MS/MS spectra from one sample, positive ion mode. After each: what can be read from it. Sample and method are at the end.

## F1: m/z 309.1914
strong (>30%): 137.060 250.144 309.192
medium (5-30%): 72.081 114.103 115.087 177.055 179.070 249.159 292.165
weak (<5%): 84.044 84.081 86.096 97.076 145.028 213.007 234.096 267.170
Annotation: Ion C15H25N4O3+, likely [M+H]+ of C15H24N4O3; structure open. (p = 0.95). Retention 7.6 min.
Ranked candidates for C15H24N4O3 [M+H]+: COc1cc(CCC(=O)NCCCCNC(=N)N)ccc1O (in silico) (16%) | COc1ccc(CCC(=O)NCCCCNC(=N)N)cc1O (in silico) (4%) | not listed (80%)
Peaks: 72.081: C4H10N+ | 84.044: C4H6NO+ | 84.081: C5H10N+ | 86.096: C5H12N+ | 97.076: C5H9N2+ | 114.103: C5H12N3+ | 115.087: C5H11N2O+ | 137.060: C8H9O2+ | 145.028: C9H5O2+ | 177.055: C10H9O3+ | 179.070: C10H11O3+ | 249.159: C14H21N2O2+ (CH4N2O lost) | 250.144: C14H20NO3+ (CH5N3 lost) | 267.170: C14H23N2O3+ (CH2N2 lost) | 292.165: C15H22N3O3+ (NH3 lost) | 309.192: C15H25N4O3+ precursor

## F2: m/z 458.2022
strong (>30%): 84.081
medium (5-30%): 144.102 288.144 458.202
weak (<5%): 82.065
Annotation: Level 4: C21H32NO10+. Retention 7.4 min.
Peaks: 288.144: C13H22NO6+ | 458.202: C21H32NO10+ precursor

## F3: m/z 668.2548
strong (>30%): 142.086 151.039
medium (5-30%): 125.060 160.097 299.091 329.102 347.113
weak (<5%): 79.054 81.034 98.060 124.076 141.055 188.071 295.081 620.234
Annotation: Composition C31H42NO15+; not identified further. (p = 0.97). Retention 7.6 min.
Peaks: 98.060: C5H8NO+ | 124.076: C7H10NO+ | 125.060: C7H9O2+ | 142.086: C7H12NO2+ | 151.039: C8H7O3+ | 160.097: C7H14NO3+ | 299.091: C17H15O5+ | 329.102: C18H17O6+ | 347.113: C18H19O7+

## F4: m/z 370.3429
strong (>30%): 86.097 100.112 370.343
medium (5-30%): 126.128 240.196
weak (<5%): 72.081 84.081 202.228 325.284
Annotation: Ion C21H44N3O2+, likely [M+H]+ of C21H43N3O2; structure open. Likely class: Fatty Acyls. (p = 0.84). Retention 7.6 min.
Peaks: 84.081: C5H10N+ | 86.097: C5H12N+ | 100.112: C6H14N+ | 126.128: C8H16N+ | 240.196: C14H26NO2+ | 370.343: C21H44N3O2+ precursor

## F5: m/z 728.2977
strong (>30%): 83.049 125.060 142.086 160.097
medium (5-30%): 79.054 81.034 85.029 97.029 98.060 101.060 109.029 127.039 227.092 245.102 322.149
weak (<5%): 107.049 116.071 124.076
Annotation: The ion is best explained as C30H50NO19+. Retention 7.4 min.
Peaks: 79.054: C6H7+ | 81.034: C5H5O+ | 83.049: C5H7O+ | 85.029: C4H5O2+ | 97.029: C5H5O2+ | 101.060: C5H9O2+ | 109.029: C6H5O2+ | 125.060: C7H9O2+ | 127.039: C6H7O3+ | 160.097: C7H14NO3+ | 227.092: C11H15O5+ | 245.102: C11H17O6+ | 322.149: C13H24NO8+

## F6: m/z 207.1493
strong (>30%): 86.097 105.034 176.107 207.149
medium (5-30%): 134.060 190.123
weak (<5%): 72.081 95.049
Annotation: Ion C12H19N2O+, likely [M+H]+ of C12H18N2O; structure open. (p = 0.99). Retention 7.4 min.
Ranked candidates for C12H18N2O [M+H]+: N-(5-aminopentyl)benzamide, NCCCCCNC(=O)c1ccccc1 (8%) | CNCCCCN=C(O)c1ccccc1 (in silico) (3%) | not listed (89%)
Peaks: 86.097: C5H12N+ | 105.034: C7H5O+ | 134.060: C8H8NO+ (C4H11N lost) | 176.107: C11H14NO+ (CH5N lost) | 190.123: C12H16NO+ (NH3 lost) | 207.149: C12H19N2O+ precursor

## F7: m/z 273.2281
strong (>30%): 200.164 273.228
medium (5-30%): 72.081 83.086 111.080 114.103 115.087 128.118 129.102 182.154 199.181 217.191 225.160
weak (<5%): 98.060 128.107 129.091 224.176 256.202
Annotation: Ion formula probably C13H29N4O2+. Likely class: Carboxylic acids and derivatives. (p = 0.80). Retention 7.5 min.
Peaks: 72.081: C4H10N+ | 83.086: C6H11+ | 98.060: C5H8NO+ | 111.080: C7H11O+ | 114.103: C5H12N3+ | 115.087: C5H11N2O+ | 128.107: C7H14NO+ | 128.118: C6H14N3+ | 129.091: C7H13O2+ | 129.102: C6H13N2O+ | 182.154: C11H20NO+ (C2H9N3O lost) | 199.181: C11H23N2O+ (C2H6N2O lost) | 200.164: C11H22NO2+ (C2H7N3 lost) | 217.191: C11H25N2O2+ (C2H4N2 lost) | 224.176: C12H22N3O+ (CH7NO lost) | 256.202: C13H26N3O2+ (NH3 lost) | 273.228: C13H29N4O2+ precursor

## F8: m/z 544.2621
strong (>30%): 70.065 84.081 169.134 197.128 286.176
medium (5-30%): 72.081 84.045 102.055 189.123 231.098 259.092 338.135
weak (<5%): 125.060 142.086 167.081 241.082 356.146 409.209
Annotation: Ion C23H38N5O10+, likely [M+H]+ of C23H37N5O10; structure open. (p = 1.00). Retention 7.5 min.
Ranked candidates for C23H37N5O10 [M+H]+: CC(NC(=O)C(NC(=O)C1CCCN1C(=O)C(CCC(=O)O)NC(=O)C(N)CCC(=O)O)C(C)C)C(=O)O (in silico) (12%) | not listed (88%)
Peaks: 70.065: C4H8N+ | 72.081: C4H10N+ | 84.045: C4H6NO+ | 84.081: C5H10N+ | 102.055: C4H8NO2+ | 167.081: C8H11N2O2+ | 169.134: C9H17N2O+ | 189.123: C8H17N2O3+ | 197.128: C10H17N2O2+ | 231.098: C9H15N2O5+ | 259.092: C10H15N2O6+ | 286.176: C13H24N3O4+ | 338.135: C15H20N3O6+ | 409.209: C19H29N4O6+

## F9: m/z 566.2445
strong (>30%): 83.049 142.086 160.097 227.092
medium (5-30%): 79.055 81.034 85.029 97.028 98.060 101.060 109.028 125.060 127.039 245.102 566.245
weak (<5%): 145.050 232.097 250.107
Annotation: Composition C24H40NO14+; not identified further. (p = 0.99). Retention 7.4 min.
Peaks: 79.055: C6H7+ | 81.034: C5H5O+ | 83.049: C5H7O+ | 85.029: C4H5O2+ | 97.028: C5H5O2+ | 98.060: C5H8NO+ | 101.060: C5H9O2+ | 109.028: C6H5O2+ | 125.060: C7H9O2+ | 127.039: C6H7O3+ | 142.086: C7H12NO2+ | 145.050: C6H9O4+ | 160.097: C7H14NO3+ | 227.092: C11H15O5+ | 232.097: C13H14NO3+ | 245.102: C11H17O6+ | 250.107: C13H16NO4+ | 566.245: C24H40NO14+ precursor

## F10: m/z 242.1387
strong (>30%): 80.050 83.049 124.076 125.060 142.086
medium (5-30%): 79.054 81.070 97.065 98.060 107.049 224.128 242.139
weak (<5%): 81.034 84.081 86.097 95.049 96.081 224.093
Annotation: Ion C12H20NO4+, likely [M+H]+ of C12H19NO4; structure open. (p = 0.87). Retention 7.4 min.
Peaks: 79.054: C6H7+ | 80.050: C5H6N+ | 81.070: C6H9+ | 83.049: C5H7O+ | 96.081: C6H10N+ | 97.065: C6H9O+ | 98.060: C5H8NO+ | 107.049: C7H7O+ | 124.076: C7H10NO+ | 125.060: C7H9O2+ | 142.086: C7H12NO2+ | 224.128: C12H18NO3+ (H2O lost) | 242.139: C12H20NO4+ precursor

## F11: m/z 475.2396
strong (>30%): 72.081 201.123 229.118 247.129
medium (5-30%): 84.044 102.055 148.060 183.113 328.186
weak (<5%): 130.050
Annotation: Ion C20H35N4O9+, likely [M+H]+ of C20H34N4O9; structure open. (p = 1.00). Retention 7.4 min.
Ranked candidates for C20H34N4O9 [M+H]+: CC(C)C(NC(=O)C(N)CCC(=O)O)C(=O)NC(C(=O)NC(CCC(=O)O)C(=O)O)C(C)C (in silico) (20%) | not listed (80%)
Peaks: 72.081: C4H10N+ | 84.044: C4H6NO+ | 102.055: C4H8NO2+ | 130.050: C5H8NO3+ | 148.060: C5H10NO4+ | 183.113: C9H15N2O2+ | 201.123: C9H17N2O3+ | 229.118: C10H17N2O4+ | 247.129: C10H19N2O5+ | 328.186: C15H26N3O5+

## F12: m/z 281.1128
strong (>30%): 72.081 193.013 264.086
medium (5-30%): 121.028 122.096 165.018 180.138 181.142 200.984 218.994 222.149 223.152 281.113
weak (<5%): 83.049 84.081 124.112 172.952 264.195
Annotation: Composition C13H17N2O5+; not identified further. (p = 1.00). Retention 7.4 min.
Peaks: 72.081: C4H10N+ | 121.028: C7H5O2+ | 122.096: C8H12N+ | 124.112: C8H14N+ | 165.018: C8H5O4+ | 193.013: C9H5O5+ (C4H12N2 lost) | 264.086: C13H14NO5+ (NH3 lost) | 281.113: C13H17N2O5+ precursor

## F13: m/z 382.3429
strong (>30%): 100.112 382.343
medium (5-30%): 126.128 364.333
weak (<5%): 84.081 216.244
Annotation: Ion C22H44N3O2+, likely [M+H]+ of C22H43N3O2; structure open. (p = 0.82). Retention 7.7 min.
Peaks: 100.112: C6H14N+ | 126.128: C8H16N+ | 364.333: C22H42N3O+ (H2O lost) | 382.343: C22H44N3O2+ precursor

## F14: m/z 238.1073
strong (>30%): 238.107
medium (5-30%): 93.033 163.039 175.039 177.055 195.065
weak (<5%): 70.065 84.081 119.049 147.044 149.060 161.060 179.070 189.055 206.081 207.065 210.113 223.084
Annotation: Ion C12H16NO4+, likely [M+H]+ of C12H15NO4; structure open. (p = 0.84). Retention 7.6 min.
Peaks: 70.065: C4H8N+ | 84.081: C5H10N+ | 93.033: C6H5O+ | 119.049: C8H7O+ | 147.044: C9H7O2+ (C3H9NO2 lost) | 149.060: C9H9O2+ (C3H7NO2 lost) | 161.060: C10H9O2+ (C2H7NO2 lost) | 163.039: C9H7O3+ (C3H9NO lost) | 175.039: C10H7O3+ (C2H9NO lost) | 177.055: C10H9O3+ (C2H7NO lost) | 179.070: C10H11O3+ (C2H5NO lost) | 189.055: C11H9O3+ (CH7NO lost) | 195.065: C10H11O4+ (C2H5N lost) | 206.081: C11H12NO3+ (CH4O lost) | 207.065: C11H11O4+ (CH5N lost) | 210.113: C11H16NO3+ (CO lost) | 238.107: C12H16NO4+ precursor

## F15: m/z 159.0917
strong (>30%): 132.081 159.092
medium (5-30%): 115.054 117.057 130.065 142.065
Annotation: Ion C10H11N2+, likely [M+H]+ of C10H10N2; structure open. (p = 0.81). Retention 7.6 min.
Ranked candidates for C10H10N2 [M+H]+: 1,2,3,4-tetrahydropyrrolo[2,3-b]indole, c1ccc2c3c([nH]c2c1)NCC3 (15%) | not listed (85%)
Peaks: 115.054: C9H7+ (CH4N2 lost) | 130.065: C9H8N+ (CH3N lost) | 132.081: C9H10N+ (HCN lost) | 142.065: C10H8N+ (NH3 lost) | 159.092: C10H11N2+ precursor

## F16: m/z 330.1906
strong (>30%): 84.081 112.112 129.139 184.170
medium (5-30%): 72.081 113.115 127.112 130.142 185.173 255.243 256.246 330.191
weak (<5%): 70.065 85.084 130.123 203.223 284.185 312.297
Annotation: Composition C16H28NO6+; not identified further. (p = 0.92). Retention 7.5 min.
Peaks: 72.081: C4H10N+ | 84.081: C5H10N+ | 112.112: C7H14N+ | 127.112: C8H15O+ | 130.123: C7H16NO+ | 184.170: C11H22NO+ | 330.191: C16H28NO6+ precursor

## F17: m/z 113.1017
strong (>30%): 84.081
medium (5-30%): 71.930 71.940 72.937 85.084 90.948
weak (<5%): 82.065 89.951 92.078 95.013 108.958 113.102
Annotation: No confident match or formula. Retention 7.1 min.

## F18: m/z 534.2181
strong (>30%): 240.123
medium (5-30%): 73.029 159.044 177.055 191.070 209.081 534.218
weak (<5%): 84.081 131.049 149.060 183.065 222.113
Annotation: Level 4: C23H36NO13+. Retention 7.4 min.
Peaks: 73.029: C3H5O2+ | 159.044: C10H7O2+ | 177.055: C10H9O3+ | 183.065: C9H11O4+ | 191.070: C11H11O3+ | 209.081: C11H13O4+ | 240.123: C12H18NO4+ | 534.218: C23H36NO13+ precursor

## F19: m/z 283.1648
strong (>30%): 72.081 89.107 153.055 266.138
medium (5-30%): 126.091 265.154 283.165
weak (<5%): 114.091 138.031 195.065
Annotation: Ion C14H23N2O4+, likely [M+H]+ of C14H22N2O4; structure open. (p = 1.00). Retention 7.3 min.
Peaks: 72.081: C4H10N+ | 89.107: C4H13N2+ | 126.091: C7H12NO+ | 153.055: C8H9O3+ | 195.065: C10H11O4+ (C4H12N2 lost) | 265.154: C14H21N2O3+ (H2O lost) | 266.138: C14H20NO4+ (NH3 lost) | 283.165: C14H23N2O4+ precursor

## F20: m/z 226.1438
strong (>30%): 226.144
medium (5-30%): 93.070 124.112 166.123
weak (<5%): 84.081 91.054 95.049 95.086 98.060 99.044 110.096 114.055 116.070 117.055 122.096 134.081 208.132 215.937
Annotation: Composition C12H20NO3+; not identified further. (p = 0.99). Retention 7.4 min.
Peaks: 84.081: C5H10N+ | 91.054: C7H7+ | 93.070: C7H9+ | 95.049: C6H7O+ | 95.086: C7H11+ | 98.060: C5H8NO+ | 99.044: C5H7O2+ | 110.096: C7H12N+ | 114.055: C5H8NO2+ | 116.070: C5H10NO2+ | 117.055: C5H9O3+ | 122.096: C8H12N+ | 124.112: C8H14N+ | 134.081: C5H12NO3+ (C7H8 lost) | 166.123: C10H16NO+ (C2H4O2 lost) | 226.144: C12H20NO3+ precursor

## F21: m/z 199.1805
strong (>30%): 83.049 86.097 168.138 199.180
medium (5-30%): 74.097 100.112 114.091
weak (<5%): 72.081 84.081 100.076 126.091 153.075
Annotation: Ion C11H23N2O+, likely [M+H]+ of C11H22N2O; structure open. (p = 0.84). Retention 7.4 min.
Peaks: 72.081: C4H10N+ | 74.097: C4H12N+ | 83.049: C5H7O+ | 86.097: C5H12N+ | 100.112: C6H14N+ (C5H9NO lost) | 114.091: C6H12NO+ (C5H11N lost) | 168.138: C10H18NO+ (CH5N lost) | 199.180: C11H23N2O+ precursor

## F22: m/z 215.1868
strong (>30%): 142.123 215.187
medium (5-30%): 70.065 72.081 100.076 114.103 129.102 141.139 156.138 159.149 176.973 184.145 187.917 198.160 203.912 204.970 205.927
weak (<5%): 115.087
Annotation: Ion C10H23N4O+, likely [M+H]+ of C10H22N4O; structure open. Likely class: Carboxylic acids and derivatives. (p = 0.92). Retention 7.1 min.
Peaks: 70.065: C4H8N+ | 72.081: C4H10N+ | 100.076: C5H10NO+ | 114.103: C5H12N3+ | 115.087: C5H11N2O+ | 129.102: C6H13N2O+ (C4H10N2 lost) | 141.139: C8H17N2+ (C2H6N2O lost) | 142.123: C8H16NO+ (C2H7N3 lost) | 156.138: C9H18NO+ (CH5N3 lost) | 159.149: C8H19N2O+ (C2H4N2 lost) | 184.145: C9H18N3O+ (CH5N lost) | 198.160: C10H20N3O+ (NH3 lost) | 215.187: C10H23N4O+ precursor

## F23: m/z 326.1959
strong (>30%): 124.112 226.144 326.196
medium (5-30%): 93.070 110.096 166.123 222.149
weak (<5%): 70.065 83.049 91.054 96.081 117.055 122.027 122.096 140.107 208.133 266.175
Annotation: Composition C17H28NO5+; not identified further. (p = 1.00). Retention 7.3 min.
Peaks: 93.070: C7H9+ | 96.081: C6H10N+ | 110.096: C7H12N+ | 124.112: C8H14N+ | 166.123: C10H16NO+ | 208.133: C12H18NO2+ | 222.149: C13H20NO2+ | 226.144: C12H20NO3+ | 266.175: C15H24NO3+ (C2H4O2 lost) | 326.196: C17H28NO5+ precursor

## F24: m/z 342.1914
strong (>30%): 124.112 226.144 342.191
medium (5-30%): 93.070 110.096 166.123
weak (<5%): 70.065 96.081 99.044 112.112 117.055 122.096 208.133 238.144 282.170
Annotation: Precursor ion composition C17H28NO6+; no structure assigned. Retention 7.5 min.
Peaks: 93.070: C7H9+ | 96.081: C6H10N+ | 110.096: C7H12N+ | 124.112: C8H14N+ | 166.123: C10H16NO+ | 208.133: C12H18NO2+ | 226.144: C12H20NO3+ | 238.144: C13H20NO3+ | 342.191: C17H28NO6+ precursor

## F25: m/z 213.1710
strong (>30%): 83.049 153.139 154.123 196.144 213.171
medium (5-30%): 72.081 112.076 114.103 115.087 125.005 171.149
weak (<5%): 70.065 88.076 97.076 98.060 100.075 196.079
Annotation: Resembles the [M+H]+ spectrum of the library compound (CCCCCCC(=O)NCCCCN=C(N)N, m/z 243.2179); the precursor differs by -C2H6. 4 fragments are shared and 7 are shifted. So [M+H]+ of C10H20N4O. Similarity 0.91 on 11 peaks. Retention 7.5 min.
Peaks: 72.081: C4H10N+ | 83.049: C5H7O+ | 97.076: C5H9N2+ | 100.075: C5H10NO+ | 112.076: C6H10NO+ | 114.103: C5H12N3+ (C5H9NO lost) | 115.087: C5H11N2O+ (C5H10N2 lost) | 153.139: C9H17N2+ (CH4N2O lost) | 154.123: C9H16NO+ (CH5N3 lost) | 171.149: C9H19N2O+ (CH2N2 lost) | 196.144: C10H18N3O+ (NH3 lost) | 213.171: C10H21N4O+ precursor

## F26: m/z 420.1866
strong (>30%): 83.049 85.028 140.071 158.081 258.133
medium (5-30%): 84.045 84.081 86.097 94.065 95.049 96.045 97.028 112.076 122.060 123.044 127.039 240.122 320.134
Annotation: Composition C18H30NO10+; not identified further. (p = 1.00). Retention 7.3 min.
Peaks: 83.049: C5H7O+ | 84.045: C4H6NO+ | 84.081: C5H10N+ | 85.028: C4H5O2+ | 86.097: C5H12N+ | 94.065: C6H8N+ | 95.049: C6H7O+ | 96.045: C5H6NO+ | 97.028: C5H5O2+ | 112.076: C6H10NO+ | 122.060: C7H8NO+ | 123.044: C7H7O2+ | 127.039: C6H7O3+ | 140.071: C7H10NO2+ | 158.081: C7H12NO3+ | 240.122: C12H18NO4+ | 258.133: C12H20NO5+ | 320.134: C13H22NO8+

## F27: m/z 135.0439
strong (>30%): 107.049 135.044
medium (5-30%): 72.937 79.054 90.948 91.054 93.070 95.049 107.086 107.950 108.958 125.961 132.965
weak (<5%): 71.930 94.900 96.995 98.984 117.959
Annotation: Composition C8H7O2+; not identified further. (p = 1.00). Retention 7.2 min.
Ranked candidates: Mandelic acid, O=C(O)C(O)c1ccccc1 as [M+H-H2O]+ (9%) | Phenoxyacetic acid, O=C(O)COc1ccccc1 as [M+H-H2O]+ (5%) | 4-hydroxyphenylacetic acid, O=C(O)Cc1ccc(O)cc1 as [M+H-H2O]+ (4%) | 2-Coumaranone, O=C1Cc2ccccc2O1 as [M+H]+ (4%) | 3-Hydroxyphenylacetic acid, O=C(O)Cc1cccc(O)c1 as [M+H-H2O]+ (3%) | not listed (75%)
Peaks: 79.054: C6H7+ (C2O2 lost) | 91.054: C7H7+ (CO2 lost) | 107.049: C7H7O+ (CO lost) | 135.044: C8H7O2+ precursor

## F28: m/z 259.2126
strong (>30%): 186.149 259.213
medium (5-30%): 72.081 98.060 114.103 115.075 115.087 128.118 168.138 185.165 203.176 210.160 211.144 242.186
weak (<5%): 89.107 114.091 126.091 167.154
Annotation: Ion C12H27N4O2+, likely [M+H]+ of C12H26N4O2; structure open. (p = 0.78). Retention 7.2 min.
Peaks: 72.081: C4H10N+ | 89.107: C4H13N2+ | 98.060: C5H8NO+ | 114.091: C6H12NO+ | 114.103: C5H12N3+ | 115.075: C6H11O2+ | 115.087: C5H11N2O+ | 126.091: C7H12NO+ | 128.118: C6H14N3+ | 167.154: C10H19N2+ (C2H8N2O2 lost) | 168.138: C10H18NO+ (C2H9N3O lost) | 185.165: C10H21N2O+ (C2H6N2O lost) | 186.149: C10H20NO2+ (C2H7N3 lost) | 203.176: C10H23N2O2+ (C2H4N2 lost) | 210.160: C11H20N3O+ (CH7NO lost) | 242.186: C12H24N3O2+ (NH3 lost) | 259.213: C12H27N4O2+ precursor

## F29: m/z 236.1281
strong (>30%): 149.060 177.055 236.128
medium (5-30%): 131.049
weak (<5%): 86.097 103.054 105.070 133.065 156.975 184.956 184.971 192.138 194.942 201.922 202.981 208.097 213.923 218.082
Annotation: Composition C13H18NO3+; not identified further. (p = 1.00). Retention 7.2 min.
Peaks: 105.070: C8H9+ | 131.049: C9H7O+ | 133.065: C9H9O+ | 149.060: C9H9O2+ (C4H9NO lost) | 177.055: C10H9O3+ (C3H9N lost) | 236.128: C13H18NO3+ precursor

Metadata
Organism: Solanum lycopersicum
Instrument: Q Exactive
Extract: methanol-water (1:1)
Method: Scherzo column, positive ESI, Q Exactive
Material: Roots
Data set: Tomato Endophyte Positive Mode
Keywords: Tomato, Endophyte
Accession: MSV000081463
